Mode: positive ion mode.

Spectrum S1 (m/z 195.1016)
79.0544 / 63 C6H7+, 91.0543 / 121 C7H7+, 93.0700 / 420 C7H9+, 95.0492 / 109 C6H7O+, 105.0699 / 80 C8H9+ loss of C3H6O3, 107.0856 / 969 C8H11+ loss of C3H4O3, 109.0649 / 999 C7H9O+ loss of C4H6O2, 109.1013 / 275 C8H13+ loss of C3H2O3, 111.0805 / 60 C7H11O+ loss of C4H4O2, 121.0649 / 62 C8H9O+ loss of C3H6O2, 121.1012 / 150, 131.0856 / 209 C10H11+ loss of CH2O2 + H2O, 135.0805 / 503 C9H11O+ loss of C2H4O2, 137.0598 / 455 C8H9O2+ loss of C3H6O, 137.0961 / 184 C9H13O+ loss of C2H2O2, 149.0962 / 689 C10H13O+ loss of CH2O2, 151.1120 / 74 C10H15O+ loss of CO2, 153.0911 / 521 C9H13O2+ loss of C2H2O, 159.1169 / 93, 177.0909 / 387 C11H13O2+ loss of H2O, 177.1267 / 71, 195.1011 / 435 precursor
Annotation?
Composition C11H15O3+; not identified further. Estimated probability 1.00. tR 3.2 min.

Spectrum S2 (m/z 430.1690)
173.0956 / 284 C12H13O+, 201.0909 / 251 C13H13O2+, 243.1018 / 296, 271.0966 / 259 C16H15O4+, 285.1121 / 310 C17H17O4+, 289.1075 / 381 C16H17O5+, 299.0916 / 265 C17H15O5+, 303.1233 / 469 C17H19O5+, 307.1179 / 266 C16H19O6+, 317.1022 / 390 C17H17O6+, 331.1180 / 534 C18H19O6+ loss of CH9NO4, 335.1125 / 480 C17H19O7+ loss of C2H9NO3, 349.1280 / 744 C18H21O7+ loss of CH7NO3, 353.1229 / 243 C17H21O8+ loss of C2H7NO2, 359.1116 / 322 C19H19O7+ loss of H9NO3, 363.1071 / 310 C18H19O8+ loss of CH9NO2, 367.1388 / 544 C18H23O8+ loss of CH5NO2, 377.1223 / 741 C19H21O8+ loss of 2 H2O + NH3, 377.1614 / 388, 395.1319 / 999 C19H23O9+ loss of H2O + NH3, 413.1446 / 404 C19H25O10+ loss of NH3, 430.1745 / 290 precursor
What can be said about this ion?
Likely formula C19H24O10 ([M+NH4]+, ion C19H28NO10+). Estimated probability 0.96. tR 3.2 min.

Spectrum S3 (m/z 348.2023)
81.0700 / 38, 101.0598 / 112 C5H9O2+, 109.0648 / 401 C7H9O+, 111.0441 / 60 C6H7O2+, 121.1012 / 26, 123.0804 / 98, 127.0754 / 44 C7H11O2+, 139.1118 / 15, 141.0910 / 36, 147.0652 / 32, 151.0754 / 14, 169.0860 / 999 C9H13O3+, 185.1173 / 12, 187.0965 / 35, 207.1381 / 13, 249.1485 / 10, 267.1592 / 23, 295.1541 / 18, 313.1639 / 40, 331.1747 / 31
What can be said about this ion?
Likely formula C16H26O7 ([M+NH4]+, ion C16H30NO7+). Estimated probability 0.97. tR 3.2 min.

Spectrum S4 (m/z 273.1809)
96.0808 / 594 C6H10N+, 97.0649 / 68 C6H9O+, 100.0757 / 106 C5H10NO+, 109.0649 / 108 C7H9O+, 111.0442 / 169 C6H7O2+, 114.0914 / 999 C6H12NO+, 121.1012 / 81, 123.0804 / 87, 127.0392 / 84 C6H7O3+, 127.0754 / 69 C7H11O2+, 128.0706 / 184 C6H10NO2+, 129.0911 / 380 C7H13O2+, 146.1176 / 142 C7H16NO2+, 167.1070 / 74 C10H15O2+, 169.0860 / 207 C9H13O3+, 178.1226 / 140 C11H16NO+ loss of C2H9NO3, 180.1383 / 93 C11H18NO+ loss of C2H7NO3, 206.1177 / 473 C12H16NO2+ loss of CH9NO2, 209.1170 / 68 C12H17O3+ loss of CH8N2O, 224.1284 / 781 C12H18NO3+ loss of CH7NO, 228.1596 / 387 C12H22NO3+ loss of CH3NO, 256.1544 / 813 C13H22NO4+ loss of NH3
Which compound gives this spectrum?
Likely formula C13H24N2O4 ([M+H]+, ion C13H25N2O4+). Estimated probability 0.94. tR 3.2 min.
Possible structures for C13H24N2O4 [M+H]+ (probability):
- COC(=O)CCCCCNC(=O)CCCCC(N)=O (in silico): 19%
- something else: 81%

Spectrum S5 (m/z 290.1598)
81.0700 / 24, 101.0597 / 194 C5H9O2+, 109.0648 / 190 C7H9O+, 111.0440 / 131 C6H7O2+, 121.1011 / 84, 123.0803 / 74, 123.1167 / 43 C9H15+, 127.0753 / 282 C7H11O2+, 139.1116 / 155 C9H15O+, 157.1223 / 55 C9H17O2+, 167.1066 / 151 C10H15O2+, 169.0859 / 999 C9H13O3+, 181.1222 / 32, 185.1171 / 101 C10H17O3+, 191.1065 / 26, 209.1172 / 37, 219.1016 / 26, 227.1278 / 263 C12H19O4+ loss of CH5NO2, 237.1121 / 50 C13H17O4+ loss of 2 H2O + NH3, 255.1226 / 57 C13H19O5+ loss of H2O + NH3, 273.1331 / 141 C13H21O6+ loss of NH3, 290.1609 / 49 precursor
What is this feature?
Likely formula C13H20O6 ([M+NH4]+, ion C13H24NO6+). Estimated probability 0.92. tR 3.2 min.
Possible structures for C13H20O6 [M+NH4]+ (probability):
- 6,8-dioxotridecanedioic acid, O=C(O)CCCCC(=O)CC(=O)CCCCC(=O)O: 5%
- CCC1CC(=O)OC(C)CC(=O)OC(C)CC(=O)O1: 3%
- CC(C)(CC(=O)CC(=O)CC(C)(C)C(=O)O)C(=O)O (in silico): 3%
- something else: 89%

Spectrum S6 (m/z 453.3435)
79.0543 / 8, 96.0807 / 142 C6H10N+, 113.1073 / 73 C6H13N2+, 114.0913 / 367 C6H12NO+, 191.1543 / 7, 208.1810 / 26, 209.1648 / 408 C12H21N2O+, 210.1489 / 13, 226.1914 / 115 C12H24N3O+, 227.1754 / 62 C12H23N2O2+, 228.1595 / 110 C12H22NO3+, 321.2646 / 27, 322.2489 / 404 C18H32N3O2+, 339.2752 / 39 C18H35N4O2+, 340.2598 / 65 C18H34N3O3+, 435.3329 / 725 C24H43N4O3+ loss of H2O, 453.3436 / 999 precursor
Which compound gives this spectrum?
Composition C24H45N4O4+; not identified further. Likely class: Lactams. Estimated probability 0.99. tR 3.2 min.

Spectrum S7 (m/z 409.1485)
211.1120 / 195 C15H15O+, 215.1067 / 212 C14H15O2+, 225.0913 / 175 C15H13O2+, 239.1072 / 194 C16H15O2+, 243.1011 / 175 C15H15O3+, 257.1173 / 264 C16H17O3+, 271.0977 / 189 C16H15O4+, 271.1302 / 189, 285.1123 / 318 C17H17O4+, 299.1284 / 244 C18H19O4+, 303.1255 / 175, 313.1075 / 184 C18H17O5+ loss of C2H8O4, 317.1415 / 193, 327.1232 / 265 C19H19O5+ loss of CH6O4, 331.1206 / 267, 345.1349 / 433 C19H21O6+ loss of CH2O2 + H2O, 349.1306 / 194, 363.1454 / 266 C19H23O7+ loss of CH2O2, 373.1299 / 340 C20H21O7+ loss of 2 H2O, 377.1328 / 249, 391.1400 / 571 C20H23O8+ loss of H2O, 409.1502 / 999 precursor
What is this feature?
Likely formula C20H24O9 ([M+H]+, ion C20H25O9+). Estimated probability 0.91. tR 3.3 min.

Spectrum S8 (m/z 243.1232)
95.0856 / 61 C7H11+, 97.0649 / 50 C6H9O+, 99.0441 / 999 C5H7O2+, 109.0649 / 139 C7H9O+, 111.0441 / 52 C6H7O2+, 119.0856 / 30, 121.1012 / 167, 123.0804 / 83, 125.0598 / 84 C7H9O2+, 135.0441 / 104, 137.0961 / 164 C9H13O+, 139.0754 / 51 C8H11O2+, 153.0547 / 90 C8H9O3+ loss of C4H10O2, 165.0911 / 87 C10H13O2+ loss of C2H6O3, 167.0703 / 36, 171.0654 / 35, 179.1067 / 262 C11H15O2+ loss of CH2O2 + H2O, 183.1017 / 143 C10H15O3+ loss of C2H4O2, 197.1178 / 42 C11H17O3+ loss of CH2O2, 207.1016 / 45 C12H15O3+ loss of 2 H2O, 225.1123 / 84 C12H17O4+ loss of H2O, 243.1237 / 140 precursor
Which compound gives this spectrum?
Likely formula C12H18O5 ([M+H]+, ion C12H19O5+). Estimated probability 0.96. tR 3.3 min.

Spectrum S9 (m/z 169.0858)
79.0544 / 78 C6H7+ loss of C3H6O3, 81.0700 / 395 C6H9+ loss of C3H4O3, 95.0854 / 10, 109.0648 / 999 C7H9O+ loss of C2H4O2, 111.0440 / 132 C6H7O2+ loss of C3H6O, 123.0804 / 297, 127.0753 / 22, 141.0909 / 12, 151.0390 / 16, 151.0754 / 11, 169.0860 / 30 precursor
What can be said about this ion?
Composition C9H13O3+; not identified further. Estimated probability 1.00. tR 3.3 min.

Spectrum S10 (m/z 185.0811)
79.0544 / 33, 85.0285 / 53 C4H5O2+, 93.0699 / 61 C7H9+ loss of C2H4O4, 97.0648 / 73 C6H9O+ loss of C3H4O3, 107.0491 / 30, 107.0855 / 64 C8H11+ loss of CH2O4, 109.0648 / 53 C7H9O+ loss of C2H4O3, 111.0440 / 999 C6H7O2+ loss of C3H6O2, 111.0804 / 90 C7H11O+ loss of C2H2O3, 121.0648 / 45 C8H9O+ loss of CH2O2 + H2O, 121.1012 / 47, 123.0805 / 36, 125.0597 / 548 C7H9O2+ loss of C2H4O2, 125.0960 / 77, 135.0804 / 31, 139.0754 / 60 C8H11O2+ loss of CH2O2, 139.1116 / 43, 153.0546 / 758 C8H9O3+ loss of CH4O, 153.0901 / 42, 167.0703 / 54 C9H11O3+ loss of H2O, 167.1067 / 38, 185.0816 / 142 precursor
Which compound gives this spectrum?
Composition C9H13O4+; not identified further. Estimated probability 1.00. tR 3.3 min.

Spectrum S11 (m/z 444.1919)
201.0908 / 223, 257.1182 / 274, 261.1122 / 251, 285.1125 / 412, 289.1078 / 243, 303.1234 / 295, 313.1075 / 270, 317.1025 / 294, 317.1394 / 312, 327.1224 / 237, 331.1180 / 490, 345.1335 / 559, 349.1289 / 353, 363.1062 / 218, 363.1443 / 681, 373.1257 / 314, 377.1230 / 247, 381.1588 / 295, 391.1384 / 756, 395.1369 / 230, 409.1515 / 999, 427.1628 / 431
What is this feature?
Unknown. tR 3.4 min.

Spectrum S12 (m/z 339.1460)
145.1013 / 262 C11H13+, 173.0963 / 326 C12H13O+, 187.1115 / 343 C13H15O+, 189.0911 / 220 C12H13O2+, 201.0908 / 289 C13H13O2+, 205.0854 / 225 C12H13O3+, 205.1223 / 225 C13H17O2+, 215.1065 / 472 C14H15O2+, 219.1001 / 229, 229.1224 / 323 C15H17O2+, 233.1165 / 338 C14H17O3+, 247.0947 / 236, 247.1328 / 219 C15H19O3+ loss of C2H4O4, 257.1167 / 312 C16H17O3+ loss of CH6O4, 261.1135 / 299, 275.1283 / 591 C16H19O4+ loss of CH2O2 + H2O, 293.1024 / 234 C15H17O6+ loss of C2H6O, 293.1394 / 337 C16H21O5+ loss of CH2O2, 303.1235 / 356 C17H19O5+ loss of 2 H2O, 307.1276 / 326, 321.1356 / 517, 339.1447 / 999 precursor
Annotation?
Likely formula C17H22O7 ([M+H]+, ion C17H23O7+). Estimated probability 0.93. tR 3.4 min.

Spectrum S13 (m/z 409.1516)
201.0912 / 188 C13H13O2+, 211.1117 / 169 C15H15O+, 213.0912 / 169 C14H13O2+, 225.0915 / 175 C15H13O2+, 239.1071 / 191 C16H15O2+, 241.1220 / 188 C16H17O2+, 243.1018 / 194 C15H15O3+, 257.1172 / 230 C16H17O3+, 271.1318 / 169 C17H19O3+, 285.1132 / 309 C17H17O4+, 299.1283 / 265 C18H19O4+, 303.1238 / 215 C17H19O5+, 313.1080 / 216 C18H17O5+ loss of C2H8O4, 317.1405 / 190, 327.1232 / 223 C19H19O5+ loss of CH6O4, 331.1219 / 252, 345.1344 / 348 C19H21O6+ loss of CH2O2 + H2O, 363.1453 / 269 C19H23O7+ loss of CH2O2, 373.1259 / 260, 377.1317 / 230, 391.1382 / 448 C20H23O8+ loss of H2O, 409.1499 / 999 precursor
Best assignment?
Likely formula C20H24O9 ([M+H]+, ion C20H25O9+). Estimated probability 0.90. tR 3.4 min.

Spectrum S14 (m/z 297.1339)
109.0649 / 182 C7H9O+, 111.0441 / 999 C6H7O2+, 123.0804 / 127, 145.1011 / 116 C11H13+, 149.0961 / 123 C10H13O+, 151.0755 / 140 C9H11O2+, 153.0548 / 199 C8H9O3+, 163.0756 / 102 C10H11O2+, 163.1116 / 121 C11H15O+, 169.0860 / 106 C9H13O3+, 173.0962 / 183 C12H13O+, 177.0909 / 115 C11H13O2+, 191.1066 / 241 C12H15O2+, 205.1222 / 133 C13H17O2+ loss of C2H4O4, 209.1172 / 318 C12H17O3+ loss of C3H4O3, 215.1067 / 133 C14H15O2+ loss of CH6O4, 219.1014 / 123 C13H15O3+ loss of C2H6O3, 233.1172 / 277 C14H17O3+ loss of CH2O2 + H2O, 251.1275 / 241 C14H19O4+ loss of CH2O2, 261.1125 / 172 C15H17O4+ loss of 2 H2O, 279.1221 / 259 C15H19O5+ loss of H2O, 297.1323 / 354 precursor
Annotation?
Likely formula C15H20O6 ([M+H]+, ion C15H21O6+). Estimated probability 0.97. tR 3.4 min.
Possible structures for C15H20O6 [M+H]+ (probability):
- Cyclocalopin A, CC1=CCC2(C(O)C1=O)C1C(C)COC(=O)C1OC2(C)O: 11%
- something else: 89%

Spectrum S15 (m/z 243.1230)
81.0700 / 187 C6H9+, 105.0699 / 172 C8H9+, 107.0856 / 285 C8H11+, 109.0648 / 999 C7H9O+, 109.1012 / 209 C8H13+, 119.0855 / 168 C9H11+, 123.0804 / 486, 127.0390 / 193 C6H7O3+, 133.0648 / 493 C9H9O+, 133.1011 / 171 C10H13+, 137.0961 / 468 C9H13O+, 139.0754 / 183 C8H11O2+, 141.0910 / 370 C8H13O2+, 151.0754 / 211 C9H11O2+ loss of C3H8O3, 161.0598 / 461 C10H9O2+ loss of C2H10O3, 161.0961 / 439 C11H13O+ loss of CH6O4, 165.0910 / 273 C10H13O2+ loss of C2H6O3, 179.1067 / 962 C11H15O2+ loss of CH2O2 + H2O, 183.1018 / 478 C10H15O3+ loss of C2H4O2, 193.0860 / 257 C11H13O3+ loss of CH6O2, 207.1016 / 424 C12H15O3+ loss of 2 H2O, 225.1122 / 186 C12H17O4+ loss of H2O
Which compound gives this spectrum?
Likely formula C12H18O5 ([M+H]+, ion C12H19O5+). Estimated probability 0.77. tR 3.4 min.

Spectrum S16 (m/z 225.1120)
95.0855 / 159 C7H11+, 97.0284 / 205 C5H5O2+, 105.0699 / 162 C8H9+, 107.0855 / 534 C8H11+, 109.0648 / 446 C7H9O+, 109.1012 / 182 C8H13+, 111.0441 / 208 C6H7O2+, 119.0856 / 362 C9H11+, 121.0649 / 187 C8H9O+, 123.0805 / 329, 133.1012 / 387 C10H13+ loss of C2H4O4, 137.0961 / 633 C9H13O+ loss of C3H4O3, 147.0805 / 258 C10H11O+ loss of C2H6O3, 151.0755 / 180 C9H11O2+ loss of C3H6O2, 161.0961 / 526 C11H13O+ loss of CH2O2 + H2O, 165.0911 / 651 C10H13O2+ loss of C2H4O2, 167.0703 / 213 C9H11O3+ loss of C3H6O, 179.1067 / 999 C11H15O2+ loss of CH2O2, 183.1014 / 165 C10H15O3+ loss of C2H2O, 189.0912 / 170 C12H13O2+ loss of 2 H2O, 207.1015 / 425 C12H15O3+ loss of H2O, 225.1107 / 322 precursor
Identity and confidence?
Composition C12H17O4+; not identified further. Estimated probability 1.00. tR 3.4 min.

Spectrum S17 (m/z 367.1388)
157.1015 / 203 C12H13+, 173.0962 / 243 C12H13O+, 199.1117 / 220 C14H15O+, 201.0909 / 225 C13H13O2+, 215.1069 / 288 C14H15O2+, 229.1226 / 234 C15H17O2+, 243.1018 / 283 C15H15O3+, 257.1169 / 276 C16H17O3+, 261.1114 / 228 C15H17O4+, 275.1287 / 280 C16H19O4+ loss of C2H4O4, 285.1124 / 201 C17H17O4+ loss of CH6O4, 285.1486 / 226, 289.1078 / 292 C16H17O5+ loss of C2H6O3, 303.1239 / 405 C17H19O5+ loss of CH2O2 + H2O, 303.1600 / 204, 321.1337 / 311 C17H21O6+ loss of CH2O2, 331.1182 / 268 C18H19O6+ loss of 2 H2O, 331.1557 / 246, 335.1602 / 220, 349.1292 / 480 C18H21O7+ loss of H2O, 349.1677 / 249, 367.1394 / 999 precursor
What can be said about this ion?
Composition C18H23O8+; not identified further. Estimated probability 1.00. tR 3.5 min.

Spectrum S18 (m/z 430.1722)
243.1020 / 302, 271.0974 / 275 C16H15O4+, 285.1124 / 276 C17H17O4+, 289.1075 / 389 C16H17O5+, 299.1281 / 264 C18H19O4+, 303.1231 / 384 C17H19O5+, 317.1023 / 442 C17H17O6+, 317.1391 / 301 C18H21O5+, 321.1336 / 285 C17H21O6+, 331.1177 / 389 C18H19O6+ loss of CH9NO4, 331.1546 / 319, 335.1129 / 490 C17H19O7+ loss of C2H9NO3, 349.1281 / 671 C18H21O7+ loss of CH7NO3, 349.1655 / 290, 363.1074 / 364 C18H19O8+ loss of CH9NO2, 367.1392 / 482 C18H23O8+ loss of CH5NO2, 377.1225 / 585 C19H21O8+ loss of 2 H2O + NH3, 377.1608 / 470, 381.1154 / 279, 395.1336 / 999 C19H23O9+ loss of H2O + NH3, 395.1721 / 339, 413.1389 / 302
Identity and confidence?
Likely formula C19H24O10 ([M+NH4]+, ion C19H28NO10+). Estimated probability 0.97. tR 3.5 min.

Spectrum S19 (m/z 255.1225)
107.0856 / 174 C8H11+, 109.0648 / 284 C7H9O+, 111.0440 / 307 C6H7O2+, 123.0804 / 385, 137.0598 / 196 C8H9O2+, 139.1118 / 432 C9H15O+, 149.0962 / 490 C10H13O+, 151.0754 / 211 C9H11O2+, 153.0910 / 206 C9H13O2+, 159.0805 / 216 C11H11O+ loss of C2H8O4, 161.0597 / 175 C10H9O2+ loss of C3H10O3, 167.1067 / 291 C10H15O2+ loss of C3H4O3, 173.0961 / 291 C12H13O+ loss of CH6O4, 177.0910 / 524 C11H13O2+ loss of C2H6O3, 191.1066 / 999 C12H15O2+ loss of CH2O2 + H2O, 195.1017 / 181 C11H15O3+ loss of C2H4O2, 197.0809 / 173 C10H13O4+ loss of C3H6O, 201.0910 / 507 C13H13O2+ loss of 3 H2O, 209.1172 / 385 C12H17O3+ loss of CH2O2, 219.1017 / 709 C13H15O3+ loss of 2 H2O, 237.1121 / 380 C13H17O4+ loss of H2O, 255.1227 / 270 precursor
Annotation?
Composition C13H19O5+; not identified further. Estimated probability 1.00. tR 3.5 min.

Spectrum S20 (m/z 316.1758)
101.0597 / 267, 107.0856 / 211 C8H11+, 109.0649 / 362 C7H9O+, 111.0442 / 153, 127.0753 / 304 C7H11O2+, 135.0804 / 123, 147.1168 / 297 C11H15+, 153.0910 / 426 C9H13O2+, 155.0703 / 357, 175.1118 / 364 C12H15O+, 177.0912 / 115, 189.1274 / 137, 193.1224 / 999 C12H17O2+, 195.1015 / 120 C11H15O3+, 199.1118 / 105, 217.1225 / 568 C14H17O2+ loss of CH9NO4, 235.1330 / 601 C14H19O3+ loss of CH7NO3, 245.1174 / 440 C15H17O3+ loss of H9NO3, 253.1436 / 748 C14H21O4+ loss of CH5NO2, 263.1280 / 886 C15H19O4+ loss of 2 H2O + NH3, 281.1383 / 966 C15H21O5+ loss of H2O + NH3, 299.1489 / 718 C15H23O6+ loss of NH3
Best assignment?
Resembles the [M+NH4]+ spectrum of Ambrosic acid (C=C(C(=O)O)C1CC2(C)C(=O)CCC23OC1CC3C, m/z 282.1700); the precursor differs by +H2O2. (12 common, 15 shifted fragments) Ion C15H26NO6+, neutral C15H22O6. The link is tentative. tR 3.5 min.

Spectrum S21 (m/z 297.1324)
109.0649 / 210 C7H9O+, 111.0441 / 718 C6H7O2+, 121.1012 / 134, 123.0805 / 148, 149.0962 / 225 C10H13O+, 151.0755 / 305 C9H11O2+, 153.0548 / 210 C8H9O3+, 163.1119 / 146 C11H15O+, 167.1067 / 790 C10H15O2+, 173.0962 / 353 C12H13O+, 191.1066 / 259 C12H15O2+, 201.0910 / 385 C13H13O2+ loss of C2H8O4, 203.0702 / 297 C12H11O3+ loss of C3H10O3, 205.1223 / 129 C13H17O2+ loss of C2H4O4, 209.1173 / 999 C12H17O3+ loss of C3H4O3, 215.1073 / 172 C14H15O2+ loss of CH6O4, 219.1016 / 429 C13H15O3+ loss of C2H6O3, 233.1171 / 230 C14H17O3+ loss of CH2O2 + H2O, 251.1277 / 428 C14H19O4+ loss of CH2O2, 261.1121 / 471 C15H17O4+ loss of 2 H2O, 279.1216 / 247 C15H19O5+ loss of H2O, 297.1316 / 351 precursor
Best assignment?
Composition C15H21O6+; not identified further. Estimated probability 1.00. tR 3.5 min.

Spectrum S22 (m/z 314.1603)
109.0649 / 162 C7H9O+, 111.0441 / 507 C6H7O2+, 123.1169 / 74 C9H15+, 149.0961 / 78 C10H13O+, 151.0755 / 152 C9H11O2+, 153.0547 / 226 C8H9O3+, 167.1068 / 999 C10H15O2+, 173.0962 / 188 C12H13O+, 191.1067 / 96 C12H15O2+, 201.0910 / 356 C13H13O2+, 203.0702 / 366 C12H11O3+, 209.1173 / 837 C12H17O3+, 211.0966 / 158 C11H15O4+, 215.1070 / 76 C14H15O2+ loss of CH9NO4, 219.1017 / 467 C13H15O3+ loss of C2H9NO3, 233.1173 / 81 C14H17O3+ loss of CH7NO3, 243.1020 / 83 C15H15O3+ loss of H9NO3, 251.1280 / 643 C14H19O4+ loss of CH5NO2, 261.1124 / 517 C15H17O4+ loss of 2 H2O + NH3, 269.1384 / 126 C14H21O5+ loss of CH3NO, 279.1228 / 459 C15H19O5+ loss of H2O + NH3, 297.1333 / 497 C15H21O6+ loss of NH3
What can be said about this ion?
Composition C15H24NO6+; not identified further. Estimated probability 1.00. tR 3.5 min.

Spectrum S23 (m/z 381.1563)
157.1013 / 225 C12H13+, 173.0959 / 231 C12H13O+, 201.0908 / 251 C13H13O2+, 215.1072 / 314 C14H15O2+, 229.1224 / 352 C15H17O2+, 243.1014 / 261 C15H15O3+, 243.1385 / 226 C16H19O2+, 257.1177 / 416 C16H17O3+, 261.1116 / 213 C15H17O4+, 271.1332 / 386 C17H19O3+, 275.1280 / 286 C16H19O4+, 285.1128 / 282 C17H17O4+ loss of C2H8O4, 289.1443 / 281 C17H21O4+ loss of C2H4O4, 299.1282 / 395 C18H19O4+ loss of CH6O4, 303.1239 / 311 C17H19O5+ loss of C2H6O3, 317.1389 / 578 C18H21O5+ loss of CH2O2 + H2O, 321.1369 / 223, 335.1500 / 384 C18H23O6+ loss of CH2O2, 345.1338 / 457 C19H21O6+ loss of 2 H2O, 349.1382 / 320, 363.1461 / 535, 381.1546 / 999 precursor
Best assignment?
Likely formula C19H24O8 ([M+H]+, ion C19H25O8+). Estimated probability 0.91. tR 3.5 min.

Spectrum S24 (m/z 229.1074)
81.0700 / 85 C6H9+, 93.0699 / 49 C7H9+, 95.0855 / 31, 105.0699 / 168 C8H9+, 107.0855 / 89 C8H11+, 109.0648 / 999 C7H9O+, 123.0804 / 138, 135.0804 / 36, 137.0597 / 433 C8H9O2+ loss of C3H8O3, 141.0909 / 107 C8H13O2+ loss of C3H4O3, 147.1167 / 35, 151.0753 / 186 C9H11O2+ loss of C2H6O3, 151.1117 / 36, 155.0702 / 213 C8H11O3+ loss of C3H6O2, 165.0909 / 45 C10H13O2+ loss of CH2O2 + H2O, 169.0859 / 133 C9H13O3+ loss of C2H4O2, 179.0702 / 333 C10H11O3+ loss of CH6O2, 183.1015 / 328 C10H15O3+ loss of CH2O2, 193.1222 / 63, 197.0807 / 48 C10H13O4+ loss of CH4O, 211.0964 / 106 C11H15O4+ loss of H2O, 229.1058 / 45 precursor
What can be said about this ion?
Likely formula C11H16O5 ([M+H]+, ion C11H17O5+). Estimated probability 0.90. tR 3.6 min.

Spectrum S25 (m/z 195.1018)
79.0543 / 18 C6H7+, 91.0540 / 15, 93.0699 / 40 C7H9+, 99.0440 / 24 C5H7O2+ loss of C6H8O, 107.0855 / 90 C8H11+ loss of C3H4O3, 109.0648 / 38 C7H9O+ loss of C4H6O2, 111.0804 / 17 C7H11O+ loss of C4H4O2, 113.0596 / 33 C6H9O2+ loss of C5H6O, 117.0698 / 35 C9H9+ loss of C2H6O3, 121.0648 / 28 C8H9O+ loss of C3H6O2, 121.1012 / 34, 131.0856 / 14, 135.0804 / 193 C9H11O+ loss of C2H4O2, 137.0596 / 42 C8H9O2+ loss of C3H6O, 137.0960 / 15, 149.0961 / 71 C10H13O+ loss of CH2O2, 151.0753 / 84 C9H11O2+ loss of C2H4O, 152.0831 / 405 C9H12O2+•, 153.0910 / 333 C9H13O2+ loss of C2H2O, 163.0753 / 70 C10H11O2+ loss of CH4O, 177.0908 / 79 C11H13O2+ loss of H2O, 195.1014 / 999 precursor
Which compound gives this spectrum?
Composition C11H15O3+; not identified further. Estimated probability 1.00. tR 3.6 min.

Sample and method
Source given for the study: environmental samples
Instrument: Q Exactive
Sample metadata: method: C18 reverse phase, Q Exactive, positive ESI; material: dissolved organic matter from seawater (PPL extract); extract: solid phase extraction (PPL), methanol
Project: Lab ETNP 2017 and 2018
